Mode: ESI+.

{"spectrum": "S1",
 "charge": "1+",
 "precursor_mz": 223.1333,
 "data": {"58.066": 0.473, "60.081": 0.162, "79.055": [0.191, "C6H7+"], "91.054": [0.154, "C7H7+"], "93.070": [0.629, "C7H9+"], "107.086": [0.045, "C8H11+"], "109.065": [0.158, "C7H9O+"], "113.964": 0.245, "119.049": [0.315, "C8H7O+"], "120.053": 0.059, "121.065": [0.404, "C8H9O+"], "121.101": [0.123, "C9H13+"], "127.076": [0.158, "C7H11O2+"], "135.044": [0.104, "C8H7O2+"], "135.117": [0.056, "C10H15+"], "137.060": [0.331, "C8H9O2+"], "137.964": 0.087, "141.959": 0.345, "145.101": [0.064, "C11H13+"], "149.024": 0.047, "155.070": [0.053, "C8H11O3+"], "155.975": 0.151, "156.983": 0.046, "159.946": 0.048, "159.970": 0.110, "163.112": [1.000, "C11H15O+"], "164.115": 0.096, "165.055": [0.816, "C9H9O3+"], "177.956": 0.127, "178.123": 0.197, "179.126": 0.076, "181.122": [0.403, "C11H17O2+"], "200.973": 0.108, "205.123": [0.668, "C13H17O2+"], "206.126": 0.115, "223.133": [0.246, "C13H19O3+ precursor"]}}
Assignment: Likely formula C13H18O3 ([M+H]+, ion C13H19O3+). (p = 0.95). Observed at 177 s.

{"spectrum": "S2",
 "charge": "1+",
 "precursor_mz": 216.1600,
 "data": {"60.081": [0.068, "C3H10N+"], "67.055": [0.073, "C5H7+"], "69.070": [0.072, "C5H9+"], "71.050": [0.112, "C4H7O+"], "72.045": [0.156, "C3H6NO+"], "80.948": 0.269, "81.070": [0.063, "C6H9+"], "85.065": [0.086, "C5H9O+"], "90.977": 0.070, "93.070": [0.064, "C7H9+"], "95.086": [0.062, "C7H11+"], "97.065": [0.174, "C6H9O+"], "99.044": [0.091, "C5H7O2+"], "101.060": [0.071, "C5H9O2+"], "107.086": [0.134, "C8H11+"], "109.101": [0.065, "C8H13+"], "111.044": [0.286, "C6H7O2+"], "121.101": [0.100, "C9H13+"], "123.081": [0.180, "C8H11O+"], "125.096": [0.150, "C8H13O+"], "126.128": [0.061, "C8H16N+"], "135.081": [0.112, "C9H11O+"], "135.117": [0.068, "C10H15+"], "141.091": [0.083, "C8H13O2+"], "144.138": [0.208, "C8H18NO+"], "153.091": [0.189, "C9H13O2+"], "155.071": 0.319, "170.154": [0.358, "C10H20NO+"], "173.081": 0.263, "176.973": 0.066, "181.122": [0.148, "C11H17O2+"], "181.134": 0.118, "198.149": [1.000, "C11H20NO2+"], "199.097": 0.087, "199.152": 0.090, "199.169": 0.086}}
Assignment: Likely formula C11H21NO3 ([M+H]+, ion C11H22NO3+). (p = 0.85). Observed at 178 s.
Ranked candidates for C11H21NO3 [M+H]+: CN(C)C(=O)CCCCCCCC(=O)O (in silico) 19%; Ala-C8:0, CCCCCCCC(=O)NC(C)C(=O)O 3%; none of these 78%

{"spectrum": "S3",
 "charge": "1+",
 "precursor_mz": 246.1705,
 "data": {"61.919": 0.053, "62.022": 0.060, "63.909": 0.057, "78.052": 0.065, "81.070": [0.287, "C6H9+"], "86.097": 0.262, "90.977": 0.150, "95.086": [0.087, "C7H11+"], "97.065": [0.085, "C6H9O+"], "101.060": [0.175, "C5H9O2+"], "103.112": [0.072, "C6H15O+"], "109.065": [0.827, "C7H9O+"], "109.102": [0.070, "C8H13+"], "109.139": 0.069, "111.044": [0.117, "C6H7O2+"], "123.081": [0.258, "C8H11O+"], "124.087": 0.745, "126.128": 0.262, "141.091": [0.123, "C8H13O2+"], "147.117": [0.113, "C11H15+"], "151.076": [0.092, "C9H11O2+"], "151.112": [0.121, "C10H15O+"], "169.086": [1.000, "C9H13O3+"], "170.089": 0.167, "187.096": [0.074, "C9H15O4+"], "188.070": 0.082, "190.946": 0.077, "193.123": [0.130, "C12H17O2+"], "201.103": 0.097, "211.133": [0.155, "C12H19O3+"], "224.928": 0.128, "229.108": 0.166, "229.144": [0.084, "C12H21O4+"], "231.838": 0.092}}
Assignment: Ion formula C12H24NO4+; adduct and structure open. (p = 1.00). Observed at 165 s.

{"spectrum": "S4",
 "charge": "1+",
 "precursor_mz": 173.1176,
 "data": {"55.055": [0.088, "C4H7+"], "56.058": 0.042, "57.948": 0.033, "67.055": [0.220, "C5H7+"], "69.070": [0.084, "C5H9+"], "70.081": 0.033, "71.050": [0.050, "C4H7O+"], "72.081": 0.091, "79.054": 0.035, "81.070": [0.061, "C6H9+"], "83.049": 0.034, "83.086": [0.077, "C6H11+"], "84.089": 0.053, "85.065": [0.045, "C5H9O+"], "86.097": 0.144, "91.054": [0.040, "C7H7+"], "93.070": [0.068, "C7H9+"], "95.086": [0.225, "C7H11+"], "97.065": [0.110, "C6H9O+"], "109.065": [0.062, "C7H9O+"], "109.101": [1.000, "C8H13+"], "110.105": 0.059, "111.044": [0.052, "C6H7O2+"], "111.080": [0.043, "C7H11O+"], "119.086": [0.057, "C9H11+"], "127.112": [0.055, "C8H15O+"], "130.039": 0.052, "137.060": 0.076, "137.097": [0.054, "C9H13O+"], "139.076": [0.096, "C8H11O2+"], "140.855": 0.045, "146.060": 0.055, "149.941": 0.058, "155.107": [0.053, "C9H15O2+"], "156.103": 0.039, "156.834": 0.039}}
Assignment: Precursor ion composition C9H17O3+; no structure assigned. Observed at 174 s.

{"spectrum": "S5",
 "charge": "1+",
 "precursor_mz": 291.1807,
 "data": {"69.070": 0.031, "79.054": [0.050, "C6H7+"], "81.070": [0.103, "C6H9+"], "95.086": [0.170, "C7H11+"], "105.070": [0.090, "C8H9+"], "123.081": [1.000, "C8H11O+"], "124.084": 0.088, "141.091": [0.194, "C8H13O2+"], "151.076": [0.983, "C9H11O2+"], "152.079": 0.096, "169.086": 0.768, "170.089": 0.070, "187.097": [0.876, "C9H15O4+"], "188.100": 0.097, "255.160": [0.104, "C14H23O4+"]}}
Assignment: Likely formula C14H26O6 ([M+H]+, ion C14H27O6+). (p = 0.99). Observed at 173 s.

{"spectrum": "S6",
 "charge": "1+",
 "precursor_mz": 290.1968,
 "data": {"79.055": 0.040, "81.070": [0.095, "C6H9+"], "95.086": [0.154, "C7H11+"], "105.070": [0.096, "C8H9+"], "123.081": [0.968, "C8H11O+"], "124.084": 0.034, "133.065": 0.035, "141.091": [0.191, "C8H13O2+"], "151.076": [1.000, "C9H11O2+"], "152.079": 0.051, "169.086": 0.776, "170.089": 0.033, "185.081": 0.033, "187.097": [0.803, "C9H15O4+"], "188.100": 0.053, "255.159": [0.101, "C14H23O4+"]}}
Assignment: Likely formula C14H24O5 ([M+NH4]+, ion C14H28NO5+). (p = 0.99). Observed at 172 s.

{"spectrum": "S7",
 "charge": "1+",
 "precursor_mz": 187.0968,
 "data": {"67.055": 0.030, "79.055": [0.091, "C6H7+"], "81.070": [0.161, "C6H9+"], "95.086": [0.286, "C7H11+"], "105.070": [0.121, "C8H9+"], "109.065": 0.034, "111.081": 0.031, "116.952": 0.080, "117.960": 0.043, "118.968": 0.050, "119.975": 0.087, "123.081": [1.000, "C8H11O+"], "124.084": 0.081, "125.096": 0.036, "141.091": [0.113, "C8H13O2+"], "151.076": [0.407, "C9H11O2+"], "152.079": 0.044, "169.086": [0.186, "C9H13O3+"], "187.097": [0.068, "C9H15O4+ precursor"]}}
Assignment: Ion formula C9H15O4+; adduct and structure open. (p = 1.00) Co-elutes with S5, which gives this ion as a fragment: possibly formed in the source. Observed at 173 s.

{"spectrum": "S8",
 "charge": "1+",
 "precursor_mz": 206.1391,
 "data": {"51.985": 0.046, "58.066": 0.065, "59.050": [0.073, "C3H7O+"], "59.991": 0.040, "60.081": 0.086, "65.052": 0.042, "72.081": 0.314, "73.029": [0.064, "C3H5O2+"], "73.065": [0.080, "C4H9O+"], "84.960": 0.890, "86.097": 0.709, "88.039": 0.055, "91.047": 0.048, "91.891": 0.107, "97.101": [0.084, "C7H13+"], "99.104": 0.134, "101.060": [0.050, "C5H9O2+"], "102.970": 0.135, "105.926": 0.043, "110.119": 0.046, "112.990": 0.046, "116.053": 0.054, "125.096": [0.236, "C8H13O+"], "125.987": 0.256, "126.128": 1.000, "127.132": 0.150, "143.997": 0.339, "171.102": [0.118, "C9H15O3+"], "184.969": 0.059, "189.113": [0.309, "C9H17O4+"]}}
Assignment: Ion formula C9H20NO4+; adduct and structure open. (p = 1.00). Observed at 176 s.

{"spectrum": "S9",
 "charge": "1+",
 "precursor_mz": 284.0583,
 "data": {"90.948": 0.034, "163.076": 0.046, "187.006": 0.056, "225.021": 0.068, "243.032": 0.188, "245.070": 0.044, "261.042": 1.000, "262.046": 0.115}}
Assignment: Unknown. Observed at 175 s.

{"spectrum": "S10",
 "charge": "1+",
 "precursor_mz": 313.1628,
 "data": {"105.034": [0.023, "C7H5O+"], "149.060": [0.174, "C9H9O2+"], "209.079": 0.005, "227.059": 0.007, "245.070": 0.014, "295.152": [0.011, "C14H24NaO5+"], "313.163": [1.000, "C14H26NaO6+ precursor"]}}
Assignment: Likely formula C14H26O6 ([M+Na]+, ion C14H26NaO6+). This ion alone may not settle the call. (p = 0.92). Observed at 173 s.

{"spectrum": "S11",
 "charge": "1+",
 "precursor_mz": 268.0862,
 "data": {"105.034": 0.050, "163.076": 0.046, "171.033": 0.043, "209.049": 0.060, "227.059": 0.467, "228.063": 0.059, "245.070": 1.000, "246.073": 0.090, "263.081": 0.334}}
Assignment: No annotation. Observed at 175 s.

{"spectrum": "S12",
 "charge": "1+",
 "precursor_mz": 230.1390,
 "data": {"57.070": 0.038, "60.081": 0.063, "67.055": 0.033, "72.081": 0.065, "81.070": [0.046, "C6H9+"], "85.065": [0.071, "C5H9O+"], "86.097": 0.066, "91.892": 0.032, "93.070": 0.032, "95.086": [0.040, "C7H11+"], "99.044": [0.073, "C5H7O2+"], "105.070": 0.031, "107.086": [0.084, "C8H11+"], "109.065": [0.097, "C7H9O+"], "123.081": [0.050, "C8H11O+"], "126.128": 0.135, "131.086": [0.056, "C10H11+"], "135.081": [0.302, "C9H11O+"], "137.060": [0.088, "C8H9O2+"], "144.139": 0.277, "149.096": [0.160, "C10H13O+"], "153.092": [0.041, "C9H13O2+"], "155.071": [0.056, "C8H11O3+"], "155.107": 0.032, "162.145": 0.035, "167.107": [0.041, "C10H15O2+"], "175.112": 0.035, "177.091": [1.000, "C11H13O2+"], "178.095": 0.149, "181.134": 0.096, "195.102": [0.403, "C11H15O3+"], "196.105": 0.058, "208.955": 0.045, "213.112": [0.320, "C11H17O4+"], "214.116": 0.037, "221.860": 0.060}}
Assignment: Ion formula C11H20NO4+; adduct and structure open. (p = 1.00). Observed at 170 s.

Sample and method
Species: Mus musculus
Instrument: Q Exactive
Method: C18 positive mode DDA Q Exactive
Material: serum
Study: Maternal Infant Mouse Antibiotics
Accession: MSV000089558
